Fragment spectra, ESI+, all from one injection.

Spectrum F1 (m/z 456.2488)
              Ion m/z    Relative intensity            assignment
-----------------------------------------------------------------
             115.9974                    20            C3H2NO4+
             118.0685                    36
             119.0522                    19
             146.0319                    30
             147.0246                    19
             147.0452                    65             C9H7O2+
             148.0440                    27
             163.0397                   141             C9H7O3+
             205.1323                    31          C12H17N2O+
             206.1169                   105          C12H16NO2+
             207.0688                    21
             215.0940                    21
             215.1390                    27         C10H19N2O3+
             218.1167                    38          C13H16NO2+
             222.1131                    96          C12H16NO3+
             223.1448                    65         C12H19N2O2+
             239.1396                    23         C12H19N2O3+
             247.0434                    20
             275.8558                    20
             277.1909                    85         C16H25N2O2+
             292.2024                    41         C16H26N3O2+
             293.1802                    34
             294.2187                   233         C16H28N3O2+
             295.2177                    28           C20H27N2+
             310.2134                    72         C16H28N3O3+
             311.2141                    28
             318.9824                    20
             382.1502                    21
             393.2068                    20
             396.9261                    19
             398.0186                    20
             416.8917                    24
             419.0865                    20
             436.5281                    20
             440.1834                    25
             456.2502                  1000 C25H34N3O5+ precursor
-> Likely formula C25H33N3O5 ([M+H]+, ion C25H34N3O5+). Estimated probability 0.91. tR 149 s.

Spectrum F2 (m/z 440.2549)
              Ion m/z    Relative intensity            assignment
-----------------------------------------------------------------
             119.0475                    32
             147.0439                   257             C9H7O2+
             148.0470                    22
             206.1183                   364          C12H16NO2+
             207.1217                    42
             223.1436                    44         C12H19N2O2+
             276.2072                    33          C16H26N3O+
             277.1895                   102         C16H25N2O2+
             278.1944                    19
             294.2187                   382         C16H28N3O2+
             295.2210                    64
             440.2547                  1000 C25H34N3O4+ precursor
-> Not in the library, but it fragments like Dicoumaroyl Spermidine (O=C(C=Cc1ccc(O)cc1)NCCCCNCCCNC(=O)C=Cc1ccc(O)cc1) offset by +2.0157 = +H2. Likely C25H33N3O4, observed as [M+H]+. Suggests two more hydrogens (a reduced form). The scaffold is a hypothesis. tR 152 s.

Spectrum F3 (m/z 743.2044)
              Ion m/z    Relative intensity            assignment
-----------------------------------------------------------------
             169.1355                    65
             179.0191                   175             C5H7O7+
             181.0091                    68
             193.9203                   104
             204.0820                    65
             207.0862                   104            C8H15O6+
             218.0460                   125
             229.1472                    89
             239.0925                    74           C12H15O5+
             256.1009                    71
             262.0411                    80
             294.9864                    65
             303.0089                    86
             303.0504                  1000           C15H11O7+
             304.0540                   341
             310.9531                    71
             340.1917                    80
             370.0222                    80
             375.1302                    65          C16H23O10+
             388.8326                    68
             409.1315                    65
             417.3619                    74
             457.7576                   122
             461.0145                    95
             465.1056                   231
             469.2433                    77
             543.8428                    95
             562.2703                    65
             595.0217                    80
             602.0169                    65
             611.1686                    68
             612.8662                    89
             622.0305                   240
             623.0317                   110
             634.7414                    71
             658.0536                    95
-> Composition C32H39O20+; not identified further. Likely class: Flavonoids. Estimated probability 0.97. tR 153 s.

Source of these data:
Source: Homo sapiens
Mass spectrometer: impact
Sample: time: day 12; material: feces; method: C18 reverse phase, ESI positive, Maxis Impact HD; extract: ethanol-water (9:1); clinical group: healthy
Title: Malawi Legume Study
Accession: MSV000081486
